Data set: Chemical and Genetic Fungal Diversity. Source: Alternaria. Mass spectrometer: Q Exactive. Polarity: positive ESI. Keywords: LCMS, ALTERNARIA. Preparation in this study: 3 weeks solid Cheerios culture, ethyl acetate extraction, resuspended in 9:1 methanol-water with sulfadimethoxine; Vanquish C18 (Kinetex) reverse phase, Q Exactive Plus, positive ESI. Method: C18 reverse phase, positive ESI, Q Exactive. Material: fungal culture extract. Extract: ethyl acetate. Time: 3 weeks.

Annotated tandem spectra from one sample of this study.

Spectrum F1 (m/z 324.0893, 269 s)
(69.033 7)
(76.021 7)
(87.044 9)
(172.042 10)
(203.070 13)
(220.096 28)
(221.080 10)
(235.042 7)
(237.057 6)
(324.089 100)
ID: Best ion formula, uncertain: C15H18NO5S+.
Peaks: 69.033 = C4H5O+; 76.021 = C2H6NS+; 87.044 = C4H7O2+; 172.042 = C7H10NO2S+; 203.070 = C12H11O3+; 220.096 = C12H14NO3+; 221.080 = C12H13O4+; 235.042 = C12H11O3S+ loss of C3H7NO2; 237.057 = C12H13O3S+ loss of C3H5NO2; 324.089 = precursor

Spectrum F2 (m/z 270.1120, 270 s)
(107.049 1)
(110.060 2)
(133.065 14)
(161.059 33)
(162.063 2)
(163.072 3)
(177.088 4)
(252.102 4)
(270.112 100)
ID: Ion C16H16NO3+, likely [M+H]+ of C16H15NO3; structure open. Likely class: Cinnamic acids and derivatives.
Peaks: 107.049 = C7H7O+; 110.060 = C6H8NO+; 133.065 = C9H9O+; 161.059 = C10H9O2+; 252.102 = C16H14NO2+ loss of H2O; 270.112 = precursor

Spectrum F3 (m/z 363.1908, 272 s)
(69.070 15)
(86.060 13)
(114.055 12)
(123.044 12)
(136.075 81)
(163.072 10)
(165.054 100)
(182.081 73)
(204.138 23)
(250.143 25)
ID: Ion C19H27N2O5+, likely [M+H]+ of C19H26N2O5; structure open. Likely class: Carboxylic acids and derivatives.
Peaks: 69.070 = C5H9+; 86.060 = C4H8NO+; 114.055 = C5H8NO2+; 123.044 = C7H7O2+; 136.075 = C8H10NO+; 165.054 = C9H9O3+; 182.081 = C9H12NO3+; 204.138 = C13H18NO+; 250.143 = C14H20NO3+
Candidates for C19H26N2O5 [M+H]+, with the chance of each: CC(=O)NC(C)C(=O)NC(Cc1ccc(OCC=C(C)C)cc1)C(=O)O (in silico) 21%; something else 79%

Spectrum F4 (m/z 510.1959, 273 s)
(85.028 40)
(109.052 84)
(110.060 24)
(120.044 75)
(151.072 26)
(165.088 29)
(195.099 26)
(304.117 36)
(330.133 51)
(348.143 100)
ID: Ion C24H32NO11+, likely [M+H]+ of C24H31NO11; structure open.
Peaks: 85.028 = C4H5O2+; 109.052 = C6H7NO+•; 110.060 = C6H8NO+; 120.044 = C7H6NO+; 304.117 = C16H18NO5+; 330.133 = C18H20NO5+; 348.143 = C18H22NO6+

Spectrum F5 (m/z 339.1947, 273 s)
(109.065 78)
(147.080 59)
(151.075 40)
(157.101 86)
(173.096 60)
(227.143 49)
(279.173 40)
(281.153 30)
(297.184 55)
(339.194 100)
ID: Composition C22H27O3+; not identified further.
Peaks: 109.065 = C7H9O+; 147.080 = C10H11O+; 151.075 = C9H11O2+; 157.101 = C12H13+; 173.096 = C12H13O+; 227.143 = C16H19O+; 279.173 = C20H23O+ loss of C2H4O2; 281.153 = C19H21O2+ loss of C3H6O; 297.184 = C20H25O2+ loss of C2H2O; 339.194 = precursor

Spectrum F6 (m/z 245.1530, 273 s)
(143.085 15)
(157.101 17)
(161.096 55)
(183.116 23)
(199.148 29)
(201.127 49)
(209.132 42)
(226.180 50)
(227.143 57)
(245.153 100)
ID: Composition C16H21O2+; not identified further.
Peaks: 143.085 = C11H11+; 157.101 = C12H13+ loss of C4H8O2; 161.096 = C11H13O+ loss of C5H8O; 183.116 = C14H15+ loss of C2H6O2; 199.148 = C15H19+ loss of CH2O2; 201.127 = C14H17O+ loss of C2H4O; 209.132 = C16H17+ loss of 2 H2O; 227.143 = C16H19O+ loss of H2O; 245.153 = precursor

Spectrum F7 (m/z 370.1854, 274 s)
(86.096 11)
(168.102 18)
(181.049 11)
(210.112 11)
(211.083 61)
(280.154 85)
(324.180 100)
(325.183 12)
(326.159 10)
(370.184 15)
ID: Ion C18H28NO7+, likely [M+H]+ of C18H27NO7; structure open.
Peaks: 86.096 = C5H12N+; 168.102 = C9H14NO2+; 181.049 = C9H9O4+; 210.112 = C11H16NO3+; 211.083 = C10H13NO4+•; 280.154 = C15H22NO4+ loss of C3H6O3; 324.180 = C17H26NO5+ loss of CH2O2; 326.159 = C16H24NO6+ loss of C2H4O; 370.184 = precursor

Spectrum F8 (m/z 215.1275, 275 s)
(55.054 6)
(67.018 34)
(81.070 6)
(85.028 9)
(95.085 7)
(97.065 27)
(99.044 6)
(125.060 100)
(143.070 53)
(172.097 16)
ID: Composition C11H19O4+; not identified further.
Peaks: 55.054 = C4H7+; 67.018 = C4H3O+; 81.070 = C6H9+; 85.028 = C4H5O2+; 95.085 = C7H11+; 97.065 = C6H9O+; 99.044 = C5H7O2+; 125.060 = C7H9O2+ loss of C4H10O2; 143.070 = C7H11O3+ loss of C4H8O
